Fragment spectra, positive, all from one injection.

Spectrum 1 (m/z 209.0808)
106.0417(10000) "C7H6O+•", 149.0597(9629) "C9H9O2+ loss of C2H4O2", 121.0650(8682) "C8H9O+ loss of C3H4O3",
91.0547(4971) "C7H7+ loss of C4H6O4", 93.0340(3540) "C6H5O+ loss of C5H8O3", 177.0545(2981) "C10H9O3+ loss of CH4O",
95.0496(2791) "C6H7O+ loss of C5H6O3", 125.0598(2720) "C7H9O2+ loss of C4H4O2", 153.0909(2080) "C9H13O2+ loss of C2O2",
93.0704(2020) "C7H9+ loss of C4H4O4", 181.0856(1680) "C10H13O3+ loss of CO", 209.0807(1650) "precursor",
78.0470(1570) "C6H6+•", 97.0651(1550) "C6H9O+ loss of C5H4O3", 103.0547(1550) "C8H7+ loss of C3H6O4",
65.0394(1479) "C5H5+ loss of C6H8O4", 137.0597(1440) "C8H9O2+ loss of C3H4O2", 134.0364(1429) "C8H6O2+•",
75.0448(1250) "C3H7O2+ loss of C8H6O2", 79.0549(1080) "C6H7+ loss of C5H6O4", 85.0290(1020) "C4H5O2+ loss of C7H8O2",
148.0518(920)
ID: The ion is C11H13O4+. Collision energy 27.5.

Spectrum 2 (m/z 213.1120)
167.0702(10000) "C9H11O3+ loss of C2H6O", 107.0495(5908) "C7H7O+ loss of C4H10O3", 163.0752(2700) "C10H11O2+ loss of CH6O2",
195.1013(1479) "C11H15O3+ loss of H2O", 135.0804(1410) "C9H11O+ loss of C2H6O3", 79.0548(1040) "C6H7+ loss of C5H10O4",
103.0546(870) "C8H7+ loss of C3H10O4", 123.0440(710) "C7H7O2+ loss of C4H10O2", 105.0703(590) "C8H9+ loss of C3H8O4",
91.0547(490) "C7H7+ loss of C4H10O4", 115.0545(440) "C9H7+ loss of C2H10O4"
ID: The ion is C11H17O4+. Class: Phenols. Collision energy 27.5.

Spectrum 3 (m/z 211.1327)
81.0341(10000) "C5H5O+ loss of C7H14O2", 83.0497(4880) "C5H7O+ loss of C7H12O2", 81.0705(3950) "C6H9+ loss of C6H10O3",
55.0551(3921) "C4H7+ loss of C8H12O3", 79.0549(3340) "C6H7+ loss of C6H12O3", 95.0496(3240) "C6H7O+ loss of C6H12O2",
91.0547(3230) "C7H7+ loss of C5H12O3", 83.0861(3210) "C6H11+ loss of C6H8O3", 193.1222(3191) "C12H17O2+ loss of H2O",
67.0550(2991) "C5H7+ loss of C7H12O3", 105.0702(2500) "C8H9+ loss of C4H10O3", 119.0858(1930) "C9H11+ loss of C3H8O3",
93.0704(1830) "C7H9+ loss of C5H10O3", 95.0860(1740) "C7H11+ loss of C5H8O3", 147.1168(1560) "C11H15+ loss of CH2O2 + H2O",
211.1322(1550) "precursor", 175.1118(1520) "C12H15O+ loss of 2 H2O", 157.1012(1379) "C12H13+ loss of 3 H2O",
69.0343(1110) "C4H5O+ loss of C8H14O2", 133.1012(1090) "C10H13+ loss of C2H6O3", 111.0807(1080) "C7H11O+ loss of C5H8O2",
57.0343(1060) "C3H5O+ loss of C9H14O2"
ID: The ion is C12H19O3+. Collision energy 27.5.
Structure candidates for C12H18O3 [M+H]+, most likely first: 2-furan-octanoic acid, O=C(O)CCCCCCCc1ccco1: 0.47 | none of these: 0.53

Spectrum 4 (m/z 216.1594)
86.0970(10000) "C5H12N+ loss of C6H10O3", 170.1175(4719) "C9H16NO2+ loss of C2H6O", 128.1071(4709) "C7H14NO+ (*CN(CCCC)C(C)=O)",
174.1488(650) "C9H20NO2+ loss of C2H2O"
ID: Level 2: Ethyl 3-(N-butylacetamido)propionate | C11H21NO3 | [M+H]+ | CCCCN(CCC(=O)OCC)C(C)=O. Compound class: Organic acids and derivatives > Carboxylic acids and derivatives. Collision energy 27.5.

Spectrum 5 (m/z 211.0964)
119.0493(10000) "C8H7O+ loss of C3H8O3", 91.0547(8569) "C7H7+ loss of C4H8O4", 151.0753(4670) "C9H11O2+ loss of C2H4O2",
167.0703(3730) "C9H11O3+ loss of C2H4O", 107.0495(3450) "C7H7O+ loss of C4H8O3", 149.0597(3301) "C9H9O2+ loss of C2H6O2",
121.0650(2581) "C8H9O+ loss of C3H6O3", 109.0651(2209) "C7H9O+ loss of C4H6O3", 105.0702(1720) "C8H9+ loss of C3H6O4",
211.0960(1670) "precursor", 147.0439(1570) "C9H7O2+ loss of C2H8O2", 179.0702(1520) "C10H11O3+ loss of CH4O",
105.0339(1479) "C7H5O+ loss of C4H10O3", 134.0361(1440) "C8H6O2+•", 79.0549(1290) "C6H7+ loss of C5H8O4",
133.0648(1230) "C9H9O+ loss of C2H6O3", 103.0546(1110) "C8H7+ loss of C3H8O4", 55.0187(1100) "C3H3O+ loss of C8H12O3",
123.0806(1070) "C8H11O+ loss of C3H4O3", 95.0495(890) "C6H7O+ loss of C5H8O3", 181.0858(880) "C10H13O3+ loss of CH2O",
161.0595(820) "C10H9O2+ loss of CH6O2"
ID: The ion is C11H15O4+. Collision energy 27.5.

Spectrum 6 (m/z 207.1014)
161.0596(10000) "C10H9O2+ loss of C2H6O", 189.0908(2820) "C12H13O2+ loss of H2O", 161.0959(2300) "C11H13O+ loss of CH2O2",
91.0547(980) "C7H7+ loss of C5H8O3", 107.0859(980) "C8H11+ loss of C4H4O3", 105.0702(870) "C8H9+ loss of C4H6O3",
146.0725(610), 119.0857(580) "C9H11+ loss of C3H4O3", 161.1323(540),
131.0492(520) "C9H7O+ loss of C3H8O2", 148.0518(450), 149.0962(440) "C10H13O+ loss of C2H2O2",
129.0699(430) "C10H9+ loss of C2H6O3", 151.0752(400) "C9H11O2+ loss of C3H4O"
ID: Ion C12H15O3+, likely [M+H]+ of C12H14O3; structure open. Class: Benzofurans. Collision energy 27.5.
Structure candidates for C12H14O3 [M+H]+, most likely first: COc1cc(CCCO)cc2ccoc12: 0.38 | 1-(7-methoxy-1-benzofuran-5-yl)propan-2-ol, COc1cc(CC(C)O)cc2ccoc12: 0.07 | none of these: 0.55

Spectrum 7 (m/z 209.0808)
106.0417(10000) "C7H6O+•", 149.0597(9629) "C9H9O2+ loss of C2H4O2", 121.0650(8682) "C8H9O+ loss of C3H4O3",
91.0547(4971) "C7H7+ loss of C4H6O4", 93.0340(3540) "C6H5O+ loss of C5H8O3", 177.0545(2981) "C10H9O3+ loss of CH4O",
95.0496(2791) "C6H7O+ loss of C5H6O3", 125.0598(2720) "C7H9O2+ loss of C4H4O2", 153.0909(2080) "C9H13O2+ loss of C2O2",
93.0704(2020) "C7H9+ loss of C4H4O4", 181.0856(1680) "C10H13O3+ loss of CO", 209.0807(1650) "precursor",
78.0470(1570) "C6H6+•", 97.0651(1550) "C6H9O+ loss of C5H4O3", 103.0547(1550) "C8H7+ loss of C3H6O4",
65.0394(1479) "C5H5+ loss of C6H8O4", 137.0597(1440) "C8H9O2+ loss of C3H4O2", 134.0364(1429) "C8H6O2+•",
75.0448(1250) "C3H7O2+ loss of C8H6O2", 79.0549(1080) "C6H7+ loss of C5H6O4", 85.0290(1020) "C4H5O2+ loss of C7H8O2",
148.0518(920)
ID: The ion is C11H13O4+. Collision energy 27.5.

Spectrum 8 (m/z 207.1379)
95.0860(10000) "C7H11+ loss of C6H8O2", 123.0806(6211) "C8H11O+ loss of C5H8O", 149.0960(5908) "C10H13O+ loss of C3H6O",
207.1378(3491) "precursor", 67.0550(2859) "C5H7+ loss of C8H12O2", 119.0856(2820) "C9H11+ loss of C4H8O2",
189.1272(2469) "C13H17O+ loss of H2O", 161.1325(2111) "C12H17+ loss of CH2O2", 107.0859(2000) "C8H11+ loss of C5H8O2",
121.1013(1960) "C9H13+ loss of C4H6O2", 105.0702(1840) "C8H9+ loss of C5H10O2", 147.1165(1541) "C11H15+ loss of C2H4O2",
93.0703(1420) "C7H9+ loss of C6H10O2", 165.1273(1290) "C11H17O+ loss of C2H2O", 91.0547(1080) "C7H7+ loss of C6H12O2",
85.0654(940) "C5H9O+ loss of C8H10O", 81.0706(740) "C6H9+ loss of C7H10O2", 123.1169(740) "C9H15+ loss of C4H4O2",
133.1014(700) "C10H13+ loss of C3H6O2", 79.0548(640) "C6H7+ loss of C7H12O2", 137.0959(630) "C9H13O+ loss of C4H6O",
55.0550(620) "C4H7+ loss of C9H12O2"
ID: The ion is C13H19O2+. Collision energy 27.5.
Structure candidates for C13H18O2 [M+H]+, most likely first: 4-Oxo-b-ionone, CC(=O)C=CC1=C(C)C(=O)CCC1(C)C: 0.08 | 3,5,5-trimethyl-4-[(E)-3-oxobut-1-enyl]cyclohex-2-en-1-one, CC(=O)C=CC1C(C)=CC(=O)CC1(C)C: 0.05 | none of these: 0.87

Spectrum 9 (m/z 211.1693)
109.1014(10000) "C8H13+ loss of C5H10O2", 135.1168(8691) "C10H15+ loss of C3H8O2", 95.0860(5039) "C7H11+ loss of C6H12O2",
81.0705(3750) "C6H9+ loss of C7H14O2", 107.0859(3579) "C8H11+ loss of C5H12O2", 67.0550(3279) "C5H7+ loss of C8H16O2",
119.0857(3110), 133.1012(2749) "C10H13+ loss of C3H10O2", 123.1170(2671) "C9H15+ loss of C4H8O2",
175.1480(2639) "C13H19+ loss of 2 H2O", 93.0703(2510) "C7H9+ loss of C6H14O2", 69.0706(2490) "C5H9+ loss of C8H14O2",
211.1690(2230) "precursor", 193.1587(2090) "C13H21O+ loss of H2O", 137.0960(1840) "C9H13O+ loss of C4H10O",
71.0499(1740) "C4H7O+ loss of C9H16O", 55.0550(1639) "C4H7+ loss of C9H16O2", 121.1012(1620) "C9H13+ loss of C4H10O2",
123.0806(1610) "C8H11O+ loss of C5H12O", 109.0653(1520) "C7H9O+ loss of C6H14O", 151.1478(1450) "C11H19+ loss of C2H4O2",
105.0701(1390) "C8H9+ loss of C5H14O2"
ID: The ion is C13H23O2+. Collision energy 27.5.

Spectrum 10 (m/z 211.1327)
81.0341(10000) "C5H5O+ loss of C7H14O2", 55.0551(5078) "C4H7+ loss of C8H12O3", 83.0497(5000) "C5H7O+ loss of C7H12O2",
81.0705(4509) "C6H9+ loss of C6H10O3", 67.0550(3999) "C5H7+ loss of C7H12O3", 91.0547(3760) "C7H7+ loss of C5H12O3",
83.0861(3501) "C6H11+ loss of C6H8O3", 79.0548(3350) "C6H7+ loss of C6H12O3", 95.0496(3269) "C6H7O+ loss of C6H12O2",
193.1221(3120) "C12H17O2+ loss of H2O", 95.0860(3040) "C7H11+ loss of C5H8O3", 105.0702(2700) "C8H9+ loss of C4H10O3",
93.0704(2460) "C7H9+ loss of C5H10O3", 119.0857(2111) "C9H11+ loss of C3H8O3", 69.0706(1639) "C5H9+ loss of C7H10O3",
157.1011(1620) "C12H13+ loss of 3 H2O", 133.1011(1331) "C10H13+ loss of C2H6O3", 175.1117(1270) "C12H15O+ loss of 2 H2O",
131.0854(1260) "C10H11+ loss of C2H8O3", 147.1167(1260) "C11H15+ loss of CH2O2 + H2O", 109.1016(1220) "C8H13+ loss of C4H6O3",
211.1322(1210) "precursor"
ID: The ion is C12H19O3+. Collision energy 27.5.
Structure candidates for C12H18O3 [M+H]+, most likely first: 2-furan-octanoic acid, O=C(O)CCCCCCCc1ccco1: 0.47 | none of these: 0.53

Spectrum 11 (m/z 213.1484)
81.0705(10000) "C6H9+ loss of C6H12O3", 67.0550(6948) "C5H7+ loss of C7H14O3", 93.0703(6172) "C7H9+ loss of C5H12O3",
79.0549(3950) "C6H7+ loss of C6H14O3", 149.1324(3521) "C11H17+ loss of CH2O2 + H2O", 107.0858(3391) "C8H11+ loss of C4H10O3",
91.0547(2681) "C7H7+ loss of C5H14O3", 95.0860(2159) "C7H11+ loss of C5H10O3", 69.0706(2111) "C5H9+ loss of C7H12O3",
83.0861(1980) "C6H11+ loss of C6H10O3", 55.0551(1689) "C4H7+ loss of C8H14O3", 121.1012(1500) "C9H13+ loss of C3H8O3",
159.1167(1331) "C12H15+ loss of 3 H2O", 133.1012(1260) "C10H13+ loss of C2H8O3", 97.0651(1160) "C6H9O+ loss of C6H12O2",
131.0855(1150) "C10H11+ loss of C2H10O3", 135.1165(1130) "C10H15+ loss of C2H6O3", 57.0343(860) "C3H5O+ loss of C9H16O2",
105.0703(760) "C8H9+ loss of C4H12O3", 117.0700(750) "C9H9+ loss of C3H12O3", 83.0497(690) "C5H7O+ loss of C7H14O2",
111.0808(670) "C7H11O+ loss of C5H10O2"
ID: The ion is C12H21O3+. Collision energy 27.5.
Structure candidates for C12H22O4 [M+H-H2O]+, most likely first: Dodecanedioic acid, O=C(O)CCCCCCCCCCC(=O)O: 0.13 | none of these: 0.87

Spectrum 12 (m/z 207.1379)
149.0960(10000) "C10H13O+ loss of C3H6O", 207.1377(6719) "precursor", 189.1272(2610) "C13H17O+ loss of H2O",
163.1116(1920) "C11H15O+ loss of C2H4O", 123.0805(1680) "C8H11O+ loss of C5H8O", 105.0702(1520) "C8H9+ loss of C5H10O2",
119.0856(1281) "C9H11+ loss of C4H8O2", 147.1167(1270) "C11H15+ loss of C2H4O2", 121.0649(1160) "C8H9O+ loss of C5H10O",
107.0858(1130) "C8H11+ loss of C5H8O2", 69.0342(1080) "C4H5O+ loss of C9H14O", 121.1012(1080) "C9H13+ loss of C4H6O2",
161.1322(950) "C12H17+ loss of CH2O2", 133.0645(900) "C9H9O+ loss of C4H10O", 161.0596(830),
165.1272(830) "C11H17O+ loss of C2H2O", 171.1164(740) "C13H15+ loss of 2 H2O", 137.0961(710) "C9H13O+ loss of C4H6O",
109.0650(670) "C7H9O+ loss of C6H10O", 91.0548(650) "C7H7+ loss of C6H12O2", 93.0703(650) "C7H9+ loss of C6H10O2",
95.0859(640) "C7H11+ loss of C6H8O2"
ID: Ion C13H19O2+, likely [M+H]+ of C13H18O2; structure open. Collision energy 27.5.
Structure candidates for C13H18O2 [M+H]+, most likely first: 4-Oxo-b-ionone, CC(=O)C=CC1=C(C)C(=O)CCC1(C)C: 0.07 | CC1=CCC2(O1)C(C)=CC(=O)CC2(C)C: 0.06 | 3,5,5-trimethyl-4-[(E)-3-oxobut-1-enyl]cyclohex-3-en-1-one, CC(=O)C=CC1=C(C)CC(=O)CC1(C)C: 0.05 | none of these: 0.82

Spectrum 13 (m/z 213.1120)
167.0702(10000) "C9H11O3+ loss of C2H6O", 107.0495(6050) "C7H7O+ loss of C4H10O3", 163.0752(2450) "C10H11O2+ loss of CH6O2",
135.0804(1460) "C9H11O+ loss of C2H6O3", 195.1015(1420) "C11H15O3+ loss of H2O", 79.0549(1140) "C6H7+ loss of C5H10O4",
103.0546(820) "C8H7+ loss of C3H10O4", 123.0442(640) "C7H7O2+ loss of C4H10O2", 105.0701(590) "C8H9+ loss of C3H8O4",
153.0182(580), 151.0391(470) "C8H7O3+ loss of C3H10O", 114.0915(440),
91.0547(430) "C7H7+ loss of C4H10O4"
ID: The ion is C11H17O4+. Class: Phenols. Collision energy 27.5.

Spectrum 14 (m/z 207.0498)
115.0391(10000) "C5H7O3+ loss of C2H4O4", 101.0237(7202) "C4H5O3+ loss of C3H6O4", 157.0133(7031) "C6H5O5+ loss of CH6O2",
129.0182(5918) "C5H5O4+ loss of C2H6O3", 57.0343(5322) "C3H5O+ loss of C4H6O6", 71.0135(4250) "C3H3O2+ loss of C4H8O5",
73.0292(3359) "C3H5O2+ loss of C4H6O5", 55.0187(3210) "C3H3O+ loss of C4H8O6", 87.0447(3191) "C4H7O2+ loss of C3H4O5",
98.9758(2020), 85.0290(1880) "C4H5O2+ loss of C3H6O5", 56.9655(1820),
161.0443(1680) "C6H9O5+ loss of CH2O2", 143.0336(1580) "C6H7O4+ loss of CH2O2 + H2O", 69.0340(1479) "C4H5O+ loss of C3H6O6",
119.0181(1420), 121.0163(1331), 83.0133(1210) "C4H3O2+ loss of C3H8O5",
189.0389(1090) "C7H9O6+ loss of H2O", 89.0238(1080) "C3H5O3+ loss of C4H6O4", 71.0498(1050) "C4H7O+ loss of C3H4O6",
116.9866(1040)
ID: Ion C7H11O7+, likely [M+H]+ of C7H10O7; structure open. Collision energy 27.5.

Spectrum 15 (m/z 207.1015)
161.0596(10000) "C10H9O2+ loss of C2H6O", 189.0909(2410) "C12H13O2+ loss of H2O", 161.0959(2140) "C11H13O+ loss of CH2O2",
91.0547(730) "C7H7+ loss of C5H8O3", 146.0726(540), 131.0491(530) "C9H7O+ loss of C3H8O2",
105.0702(470) "C8H9+ loss of C4H6O3", 129.0700(470) "C10H9+ loss of C2H6O3", 148.0518(420)
ID: The ion is C12H15O3+. Class: Benzofurans. Collision energy 27.5.

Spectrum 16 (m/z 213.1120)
119.0857(10000) "C9H11+ loss of C2H6O4", 107.0858(7061) "C8H11+ loss of C3H6O4", 147.0803(4209) "C10H11O+ loss of CH6O3",
105.0702(4180) "C8H9+ loss of C3H8O4", 131.0855(3611) "C10H11+ loss of CH6O4", 165.0910(3450) "C10H13O2+ loss of CH4O2",
149.0960(3330) "C10H13O+ loss of CH2O2 + H2O", 177.0909(3201) "C11H13O2+ loss of 2 H2O", 121.1013(2939) "C9H13+ loss of C2H4O4",
195.1015(2710) "C11H15O3+ loss of H2O", 91.0547(2600) "C7H7+ loss of C4H10O4", 213.1119(2520) "precursor",
93.0704(2419) "C7H9+ loss of C4H8O4", 159.0804(1070) "C11H11O+ loss of 3 H2O", 79.0548(1040) "C6H7+ loss of C5H10O4",
167.1065(780), 135.0805(670) "C9H11O+ loss of C2H6O3", 133.1010(420) "C10H13+ loss of CH4O4"
ID: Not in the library, but it fragments like Alyxialactone (CC1C(O)CC2C(CO)C(=O)OCC12) offset by +12.0000 = +C. So [M+H]+ of C11H16O4. Treat the relationship as a lead only. Collision energy 27.5.

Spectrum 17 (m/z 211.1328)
133.1012(10000) "C10H13+ loss of C2H6O3", 151.1117(6382) "C10H15O+ (*C1CCC(=O)C1CC=CCC)", 105.0702(3259) "C8H9+ loss of C4H10O3",
91.0547(2771) "C7H7+ loss of C5H12O3", 109.0651(2690) "C7H9O+ loss of C5H10O2", 93.0704(2410) "C7H9+ loss of C5H10O3",
193.1223(2360) "C12H17O2+ loss of H2O", 147.1167(2271) "C11H15+ loss of CH2O2 + H2O", 81.0705(2209) "C6H9+ loss of C6H10O3",
69.0706(2090) "C5H9+ (*CC=CCC)", 155.0701(1851) "C8H11O3+ (*CC1C(=O)CCC1CC(=O)O)", 211.1325(1520) "precursor",
95.0496(1379) "C6H7O+ loss of C6H12O2", 67.0550(1370) "C5H7+ loss of C7H12O3", 137.0597(1060) "C8H9O2+ loss of C4H10O",
79.0548(1020) "C6H7+ loss of C6H12O3", 107.0859(1020) "C8H11+ loss of C4H8O3", 167.0702(920),
119.0857(900) "C9H11+ loss of C3H8O3", 175.1118(900) "C12H15O+ loss of 2 H2O", 131.0856(830) "C10H11+ loss of C2H8O3",
85.0654(810) "C5H9O+ loss of C7H10O2"
ID: C12H18O3, seen as [M+H]+. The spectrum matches Jasmonic acid, CCC=CCC1C(=O)CCC1CC(=O)O (MSI level 2). Belongs to Fatty Acyls. Collision energy 27.5.

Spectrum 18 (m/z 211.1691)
109.1014(10000) "C8H13+ loss of C5H10O2", 135.1168(6782) "C10H15+ loss of C3H8O2", 95.0860(3650) "C7H11+ loss of C6H12O2",
67.0550(2820) "C5H7+ loss of C8H16O2", 81.0705(2771) "C6H9+ loss of C7H14O2", 107.0859(2600) "C8H11+ loss of C5H12O2",
119.0857(2561), 175.1480(2010) "C13H19+ loss of 2 H2O", 133.1012(1801) "C10H13+ loss of C3H10O2",
137.0960(1790) "C9H13O+ loss of C4H10O", 69.0706(1689) "C5H9+ loss of C8H14O2", 193.1586(1670) "C13H21O+ loss of H2O",
123.0806(1460) "C8H11O+ loss of C5H12O", 109.0651(1340) "C7H9O+ loss of C6H14O", 55.0551(1281) "C4H7+ loss of C9H16O2",
83.0497(1190) "C5H7O+ loss of C8H16O", 93.0703(1170) "C7H9+ loss of C6H14O2", 151.1117(1110) "C10H15O+ loss of C3H8O",
121.1014(1030) "C9H13+ loss of C4H10O2", 151.1480(1030) "C11H19+ loss of C2H4O2", 123.1170(940) "C9H15+ loss of C4H8O2",
83.0861(880) "C6H11+ loss of C7H12O2"
ID: The ion is C13H23O2+. Collision energy 27.5.

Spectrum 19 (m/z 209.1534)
133.1012(10000) "C10H13+ loss of C3H8O2", 121.0650(8018) "C8H9O+ loss of C5H12O", 137.0960(7109) "C9H13O+ loss of C4H8O",
149.0596(7070), 106.0417(6802) "C7H6O+•", 107.0859(6792) "C8H11+ loss of C5H10O2",
93.0704(6338) "C7H9+ loss of C6H12O2", 91.0548(5562) "C7H7+ loss of C6H14O2", 95.0496(4761) "C6H7O+ loss of C7H14O",
81.0705(4751) "C6H9+ loss of C7H12O2", 95.0859(3760) "C7H11+ loss of C6H10O2", 121.1012(3521) "C9H13+ loss of C4H8O2",
79.0549(3459) "C6H7+ loss of C7H14O2", 191.1432(3450) "C13H19O+ loss of H2O", 135.1167(3120) "C10H15+ loss of C3H6O2",
177.0545(2910), 93.0340(2800) "C6H5O+ loss of C7H16O", 125.0599(2720) "C7H9O2+ loss of C6H12",
163.1116(2710) "C11H15O+ loss of C2H6O", 55.0551(2620) "C4H7+ loss of C9H14O2", 135.0806(2571) "C9H11O+ loss of C4H10O",
151.1119(2330) "C10H15O+ loss of C3H6O"
ID: Ion C13H21O2+, likely [M+H]+ of C13H20O2; structure open. Collision energy 27.5.

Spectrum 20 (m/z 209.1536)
83.0497(10000) "C5H7O+ loss of C8H14O", 165.1275(7788) "C11H17O+ loss of C2H4O", 55.0551(7349) "C4H7+ loss of C9H14O2",
167.1430(7231) "C11H19O+ loss of C2H2O", 209.1534(5161) "precursor", 151.1116(3840) "C10H15O+ loss of C3H6O",
83.0861(3450) "C6H11+ loss of C7H10O2", 107.0860(2581) "C8H11+ loss of C5H10O2", 109.1014(2209) "C8H13+ loss of C5H8O2",
109.0652(1949) "C7H9O+ loss of C6H12O", 121.1013(1930) "C9H13+ loss of C4H8O2", 81.0705(1870) "C6H9+ loss of C7H12O2",
123.1170(1670) "C9H15+ loss of C4H6O2", 69.0342(1639) "C4H5O+ loss of C9H16O", 93.0704(1479) "C7H9+ loss of C6H12O2",
95.0859(1470) "C7H11+ loss of C6H10O2", 125.0963(1240) "C8H13O+ loss of C5H8O", 149.1325(1210) "C11H17+ loss of C2H4O2",
67.0550(1060) "C5H7+ loss of C8H14O2", 97.0653(1040) "C6H9O+ loss of C7H12O", 123.0804(1030) "C8H11O+ loss of C5H10O",
95.0495(1010) "C6H7O+ loss of C7H14O"
ID: The ion is C13H21O2+. Collision energy 27.5.

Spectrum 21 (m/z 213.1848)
177.1637(10000) "C13H21+ loss of 2 H2O", 121.1013(7612), 95.0860(4221) "C7H11+ loss of C6H14O2",
107.0858(4099) "C8H11+ loss of C5H14O2", 99.0809(3330) "C6H11O+ loss of C7H14O", 81.0705(2520) "C6H9+ loss of C7H16O2",
69.0706(2120) "C5H9+ loss of C8H16O2", 93.0703(2030) "C7H9+ loss of C6H16O2", 167.0701(1801),
55.0551(1660) "C4H7+ loss of C9H18O2", 111.0806(1660) "C7H11O+ loss of C6H14O", 83.0860(1520) "C6H11+ loss of C7H14O2",
109.1015(1310) "C8H13+ loss of C5H12O2", 135.1166(1281) "C10H15+ loss of C3H10O2", 107.0495(1270),
137.1324(1250) "C10H17+ loss of C3H8O2", 195.1741(1230) "C13H23O+ loss of H2O", 97.1017(1220) "C7H13+ loss of C6H12O2",
79.0549(1020) "C6H7+ loss of C7H18O2", 125.0959(910) "C8H13O+ loss of C5H12O", 213.1848(880) "precursor",
67.0551(760) "C5H7+ loss of C8H18O2"
ID: The ion is C13H25O2+. Collision energy 27.5.

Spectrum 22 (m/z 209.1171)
131.0855(10000) "C10H11+ loss of C2H6O3", 149.0959(7900) "C10H13O+ loss of C2H4O2", 107.0857(5640) "C8H11+ loss of C4H6O3",
209.1168(5322) "precursor", 121.0649(5200) "C8H9O+ loss of C4H8O2", 79.0548(4270) "C6H7+ loss of C6H10O3",
93.0703(4021) "C7H9+ loss of C5H8O3", 105.0702(3911) "C8H9+ loss of C4H8O3", 121.1013(3569) "C9H13+ loss of C3H4O3",
91.0547(3511) "C7H7+ loss of C5H10O3", 191.1064(3430) "C12H15O2+ loss of H2O", 145.1010(3201) "C11H13+ loss of CH2O2 + H2O",
163.1116(2949) "C11H15O+ loss of CH2O2", 107.0494(2800) "C7H7O+ loss of C5H10O2", 135.0440(2419) "C8H7O2+ loss of C4H10O",
69.0706(2200) "C5H9+ loss of C7H8O3", 71.0498(2170) "C4H7O+ loss of C8H10O2", 149.0598(1899) "C9H9O2+ loss of C3H8O",
95.0496(1860) "C6H7O+ loss of C6H10O2", 153.0544(1580) "C8H9O3+ loss of C4H8", 163.0751(1560) "C10H11O2+ loss of C2H6O",
83.0497(1530) "C5H7O+ loss of C7H10O2"
ID: The ion is C12H17O3+. Collision energy 27.5.

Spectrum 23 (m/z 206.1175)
188.1068(10000) "C12H14NO+ loss of H2O", 206.1174(5762) "precursor", 91.0546(630) "C7H7+ loss of C5H9NO2",
132.0807(630) "C9H10N+ loss of C3H6O2", 178.1224(620) "C11H16NO+ loss of CO", 105.0702(610) "C8H9+ loss of C4H7NO2",
159.0676(420)
ID: Ion C12H16NO2+, likely [M+H]+ of C12H15NO2; structure open. Collision energy 27.5.

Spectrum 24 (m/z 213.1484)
135.1168(10000) "C10H15+ loss of C2H6O3", 67.0550(7930) "C5H7+ loss of C7H14O3", 93.0704(7920) "C7H9+ loss of C5H12O3",
79.0548(7749) "C6H7+ loss of C6H14O3", 107.0859(4929) "C8H11+ loss of C4H10O3", 81.0704(3721) "C6H9+ loss of C6H12O3",
69.0707(2639) "C5H9+ loss of C7H12O3", 91.0548(2639) "C7H7+ loss of C5H14O3", 145.1010(2639) "C11H13+ loss of CH8O3",
97.0652(2310) "C6H9O+ loss of C6H12O2", 57.0343(2040) "C3H5O+ loss of C9H16O2", 83.0498(1920) "C5H7O+ loss of C7H14O2",
121.1016(1870) "C9H13+ loss of C3H8O3", 55.0550(1820) "C4H7+ loss of C8H14O3", 181.1224(1390) "C11H17O2+ loss of CH4O",
163.1118(1230) "C11H15O+ loss of CH6O2", 119.0858(1130) "C9H11+ loss of C3H10O3", 117.0703(930) "C9H9+ loss of C3H12O3",
88.0762(920), 81.0340(820) "C5H5O+ loss of C7H16O2", 85.0653(790) "C5H9O+ loss of C7H12O2",
95.0495(790) "C6H7O+ loss of C6H14O2"
ID: The ion is C12H21O3+. Collision energy 27.5.
Structure candidates for C12H22O4 [M+H-H2O]+, most likely first: Dodecanedioic acid, O=C(O)CCCCCCCCCCC(=O)O: 0.13 | none of these: 0.87

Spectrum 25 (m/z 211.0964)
91.0547(10000) "C7H7+ loss of C4H8O4", 119.0493(6582) "C8H7O+ loss of C3H8O3", 151.0752(3149) "C9H11O2+ loss of C2H4O2",
167.0703(2910) "C9H11O3+ loss of C2H4O", 107.0495(2380) "C7H7O+ loss of C4H8O3", 149.0598(2140) "C9H9O2+ loss of C2H6O2",
121.0650(1820) "C8H9O+ loss of C3H6O3", 109.0651(1620) "C7H9O+ loss of C4H6O3", 105.0702(1410) "C8H9+ loss of C3H6O4",
153.0545(1270) "C8H9O3+ loss of C3H6O", 79.0549(1180) "C6H7+ loss of C5H8O4", 211.0958(1180) "precursor",
95.0496(1150) "C6H7O+ loss of C5H8O3", 134.0362(1130) "C8H6O2+•", 147.0440(1080) "C9H7O2+ loss of C2H8O2",
133.0648(980) "C9H9O+ loss of C2H6O3", 179.0701(970) "C10H11O3+ loss of CH4O", 105.0339(880) "C7H5O+ loss of C4H10O3",
103.0546(850) "C8H7+ loss of C3H8O4", 123.0806(830) "C8H11O+ loss of C3H4O3", 55.0187(810) "C3H3O+ loss of C8H12O3",
168.0782(810)
ID: The ion is C11H15O4+. Collision energy 27.5.

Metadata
Source given for the study: Stachyurus yunnanensis
MS platform: Q Exactive
Data set: Reference metabolome of Stachyurus yunnanensis, several tissues, redundant spectra removed
